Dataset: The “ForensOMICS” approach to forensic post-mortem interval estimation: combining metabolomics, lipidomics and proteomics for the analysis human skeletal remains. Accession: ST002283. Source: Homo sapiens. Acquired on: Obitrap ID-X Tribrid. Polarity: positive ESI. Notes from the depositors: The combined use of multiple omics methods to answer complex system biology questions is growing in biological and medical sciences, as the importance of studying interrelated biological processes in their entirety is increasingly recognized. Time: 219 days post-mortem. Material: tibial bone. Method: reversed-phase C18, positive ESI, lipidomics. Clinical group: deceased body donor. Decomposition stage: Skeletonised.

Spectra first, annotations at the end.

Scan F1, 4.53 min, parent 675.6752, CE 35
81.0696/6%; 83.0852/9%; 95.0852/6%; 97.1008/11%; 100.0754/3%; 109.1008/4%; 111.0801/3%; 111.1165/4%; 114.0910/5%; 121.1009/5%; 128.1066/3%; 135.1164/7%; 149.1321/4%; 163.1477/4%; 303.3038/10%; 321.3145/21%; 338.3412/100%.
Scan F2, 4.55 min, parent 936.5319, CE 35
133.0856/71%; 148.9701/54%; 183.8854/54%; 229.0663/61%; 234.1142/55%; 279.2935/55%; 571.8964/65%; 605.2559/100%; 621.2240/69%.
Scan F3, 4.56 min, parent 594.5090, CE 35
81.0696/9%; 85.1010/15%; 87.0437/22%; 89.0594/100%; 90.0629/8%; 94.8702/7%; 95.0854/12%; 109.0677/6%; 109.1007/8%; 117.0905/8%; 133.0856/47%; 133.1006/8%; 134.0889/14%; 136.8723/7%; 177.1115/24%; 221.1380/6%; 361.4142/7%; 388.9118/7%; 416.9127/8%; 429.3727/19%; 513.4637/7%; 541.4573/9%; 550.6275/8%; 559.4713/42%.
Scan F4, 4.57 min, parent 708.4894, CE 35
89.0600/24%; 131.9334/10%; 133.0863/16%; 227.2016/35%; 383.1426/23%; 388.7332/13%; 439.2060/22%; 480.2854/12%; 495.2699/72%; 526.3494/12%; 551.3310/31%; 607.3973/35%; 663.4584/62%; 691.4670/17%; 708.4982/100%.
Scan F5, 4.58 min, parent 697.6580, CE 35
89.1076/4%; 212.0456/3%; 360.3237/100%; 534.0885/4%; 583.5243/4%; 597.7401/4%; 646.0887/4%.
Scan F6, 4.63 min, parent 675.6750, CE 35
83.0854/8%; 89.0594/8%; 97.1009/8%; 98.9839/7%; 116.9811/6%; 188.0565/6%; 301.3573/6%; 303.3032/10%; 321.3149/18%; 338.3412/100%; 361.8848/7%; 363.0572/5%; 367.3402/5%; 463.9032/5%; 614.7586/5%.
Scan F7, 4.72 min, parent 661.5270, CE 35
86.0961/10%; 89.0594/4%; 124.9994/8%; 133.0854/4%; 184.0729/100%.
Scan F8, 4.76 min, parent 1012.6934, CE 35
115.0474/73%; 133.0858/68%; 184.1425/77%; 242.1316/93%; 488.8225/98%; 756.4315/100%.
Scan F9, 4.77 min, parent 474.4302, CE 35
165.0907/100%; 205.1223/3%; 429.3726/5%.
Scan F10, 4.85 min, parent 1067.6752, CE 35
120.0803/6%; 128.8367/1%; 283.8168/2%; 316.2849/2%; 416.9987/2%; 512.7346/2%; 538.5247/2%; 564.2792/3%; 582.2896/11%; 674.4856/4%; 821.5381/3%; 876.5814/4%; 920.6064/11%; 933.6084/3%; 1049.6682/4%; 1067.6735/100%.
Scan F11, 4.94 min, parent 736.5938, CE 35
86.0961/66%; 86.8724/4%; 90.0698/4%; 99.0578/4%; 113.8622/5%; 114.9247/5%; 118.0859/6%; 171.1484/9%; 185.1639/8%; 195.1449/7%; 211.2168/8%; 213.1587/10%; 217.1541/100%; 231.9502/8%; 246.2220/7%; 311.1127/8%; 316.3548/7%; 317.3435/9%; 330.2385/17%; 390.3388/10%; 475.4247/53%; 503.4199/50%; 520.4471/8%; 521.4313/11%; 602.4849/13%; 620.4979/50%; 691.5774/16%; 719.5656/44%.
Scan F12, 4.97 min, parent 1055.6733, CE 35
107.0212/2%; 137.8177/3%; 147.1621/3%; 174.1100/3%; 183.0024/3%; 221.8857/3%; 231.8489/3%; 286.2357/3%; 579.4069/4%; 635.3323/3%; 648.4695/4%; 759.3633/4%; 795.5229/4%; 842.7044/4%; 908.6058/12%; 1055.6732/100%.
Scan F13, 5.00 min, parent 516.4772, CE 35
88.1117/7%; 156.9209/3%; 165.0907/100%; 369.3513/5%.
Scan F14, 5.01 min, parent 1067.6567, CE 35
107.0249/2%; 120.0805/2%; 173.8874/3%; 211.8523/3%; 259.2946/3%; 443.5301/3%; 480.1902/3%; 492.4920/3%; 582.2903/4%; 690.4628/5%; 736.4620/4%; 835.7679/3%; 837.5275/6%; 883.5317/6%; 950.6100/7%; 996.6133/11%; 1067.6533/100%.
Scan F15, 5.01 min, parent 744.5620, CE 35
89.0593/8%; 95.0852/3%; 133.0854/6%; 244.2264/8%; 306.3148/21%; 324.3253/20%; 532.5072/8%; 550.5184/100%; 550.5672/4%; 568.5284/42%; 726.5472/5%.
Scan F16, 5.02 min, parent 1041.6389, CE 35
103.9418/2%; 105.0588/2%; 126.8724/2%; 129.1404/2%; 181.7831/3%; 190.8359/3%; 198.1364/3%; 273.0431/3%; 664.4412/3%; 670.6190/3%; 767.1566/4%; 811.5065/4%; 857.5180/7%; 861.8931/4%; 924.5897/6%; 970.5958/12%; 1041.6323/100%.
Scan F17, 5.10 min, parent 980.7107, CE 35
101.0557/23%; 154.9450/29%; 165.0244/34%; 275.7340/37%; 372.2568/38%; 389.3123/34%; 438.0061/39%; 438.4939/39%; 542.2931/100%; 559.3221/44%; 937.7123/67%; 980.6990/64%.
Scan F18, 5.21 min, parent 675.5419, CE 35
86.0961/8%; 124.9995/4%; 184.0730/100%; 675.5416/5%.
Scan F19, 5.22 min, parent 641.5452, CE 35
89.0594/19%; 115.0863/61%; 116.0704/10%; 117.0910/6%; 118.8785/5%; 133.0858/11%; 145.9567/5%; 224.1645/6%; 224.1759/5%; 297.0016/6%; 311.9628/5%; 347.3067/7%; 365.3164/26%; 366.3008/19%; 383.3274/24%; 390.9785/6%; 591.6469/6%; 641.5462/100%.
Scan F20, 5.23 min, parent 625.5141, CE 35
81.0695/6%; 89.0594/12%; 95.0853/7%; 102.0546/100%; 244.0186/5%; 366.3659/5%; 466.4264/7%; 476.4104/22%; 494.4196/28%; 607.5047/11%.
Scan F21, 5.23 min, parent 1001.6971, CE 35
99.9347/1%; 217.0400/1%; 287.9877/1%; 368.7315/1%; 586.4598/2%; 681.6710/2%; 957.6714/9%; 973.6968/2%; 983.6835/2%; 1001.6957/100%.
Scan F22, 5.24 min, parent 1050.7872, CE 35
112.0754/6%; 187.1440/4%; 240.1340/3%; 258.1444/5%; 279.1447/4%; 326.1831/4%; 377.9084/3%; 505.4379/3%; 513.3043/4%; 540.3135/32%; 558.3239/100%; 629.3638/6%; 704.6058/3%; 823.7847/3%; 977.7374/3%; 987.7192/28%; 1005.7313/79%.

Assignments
F1 (675.6752): The ion is C44H87N2O2+. (p = 0.98).
Assigned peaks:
81.0696: C6H9+
83.0852: C6H11+
95.0852: C7H11+
97.1008: C7H13+
111.1165: C8H15+
114.0910: C6H12NO+
121.1009: C9H13+
135.1164: C10H15+
303.3038: C22H39+
321.3145: C22H41O+
338.3412: C22H44NO+
F2 (936.5319): No confident match or formula.
F3 (594.5090): Ion C36H68NO5+, likely [M+NH4]+ of C36H64O5; structure open.
Assigned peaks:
81.0696: C6H9+
85.1010: C6H13+
87.0437: C4H7O2+
95.0854: C7H11+
109.1007: C8H13+
117.0905: C6H13O2+
513.4637: C35H61O2+ loss of CH7NO3
559.4713: C36H63O4+ loss of H2O + NH3
F4 (708.4894): Unknown.
F5 (697.6580): The ion is C44H86N2NaO2+. Another ion of the same compound would help confirm this.
F6 (675.6750): The ion is C44H87N2O2+. (p = 0.98).
Assigned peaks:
83.0854: C6H11+
97.1009: C7H13+
303.3032: C22H39+
321.3149: C22H41O+
338.3412: C22H44NO+
F7 (661.5270): Level 3: SM 31:1;O2 | C36H73N2O6P | [M+H]+.
Assigned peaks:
86.0961: C5H12N+
124.9994: C2H6O4P+
184.0729: C5H15NO4P+
F8 (1012.6934): Not annotated.
F9 (474.4302): Tentative composition C31H56NO2+. (p = 0.56).
Assigned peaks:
165.0907: C10H13O2+
429.3726: C29H49O2+ loss of C2H7N
F10 (1067.6752): Unknown.
F11 (736.5938): Ion C44H79N3NaO4+; neutral C44H79N3O4, RDBE 7; structure open.
Assigned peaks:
86.0961: C5H12N+
118.0859: C5H12NO2+
171.1484: C9H19N2O+
185.1639: C10H21N2O+
211.2168: C13H27N2+
213.1587: C11H21N2O2+
217.1541: C10H21N2O3+
602.4849: C34H65N3NaO4+
620.4979: C39H67NNaO3+
719.5656: C44H76N2NaO4+ loss of NH3
F12 (1055.6733): No confident match or formula.
F13 (516.4772): Tentative composition C34H62NO2+. (p = 0.89).
Assigned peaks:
88.1117: C5H14N+
165.0907: C10H13O2+
369.3513: C27H45+
F14 (1067.6567): Unassigned.
F15 (744.5620): Ion C41H78NO10+, likely [M+H]+ of C41H77NO10; structure open. Class: Sphingolipids. (p = 0.90).
Candidates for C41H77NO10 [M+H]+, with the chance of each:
CCCCCCCCCCCCC(O)C(=O)NC(COC1OC(C(=O)O)C(O)C(O)C1O)C(O)CCCCCCCCCC1CC1CCCCCC, p=0.50
none of these, p=0.50
Assigned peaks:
244.2264: C14H30NO2+
306.3148: C21H40N+
324.3253: C21H42NO+
532.5072: C35H66NO2+
550.5184: C35H68NO3+
568.5284: C35H70NO4+
726.5472: C41H76NO9+ loss of H2O
F16 (1041.6389): No annotation.
F17 (980.7107): Not annotated.
F18 (675.5419): SM 32:1;O2, C37H75N2O6P, [M+H]+; sphingomyelin by its class-specific fragments.
Assigned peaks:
86.0961: C5H12N+
124.9995: C2H6O4P+
184.0730: C5H15NO4P+
675.5416: C37H76N2O6P+ (precursor)
F19 (641.5452): Ion C37H73N2O6+, likely [M+H]+ of C37H72N2O6; structure open. Class: Carboxylic acids and derivatives. (p = 0.92).
Candidates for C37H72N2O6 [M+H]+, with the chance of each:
CC(C)CCCCCCCCCCCC(O)CC(=O)NC(CCCN)C(=O)OC(CCCCCCCCCC(C)C)CC(=O)O (in silico), p=0.09
CC(C)CCCCCCCCCCCC(CC(=O)NC(CCCN)C(=O)O)OC(=O)CC(O)CCCCCCCCCC(C)C (in silico), p=0.09
none of these, p=0.82
Assigned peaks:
115.0863: C5H11N2O+
116.0704: C5H10NO2+
224.1645: C13H22NO2+
365.3164: C22H41N2O2+
641.5462: C37H73N2O6+ (precursor)
F20 (625.5141): Tentative composition C36H69N2O6+.
Assigned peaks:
81.0695: C6H9+
95.0853: C7H11+
102.0546: C4H8NO2+
476.4104: C33H52N2+•
494.4196: C30H56NO4+
607.5047: C36H67N2O5+ loss of H2O
F21 (1001.6971): Unassigned.
F22 (1050.7872): Not annotated.
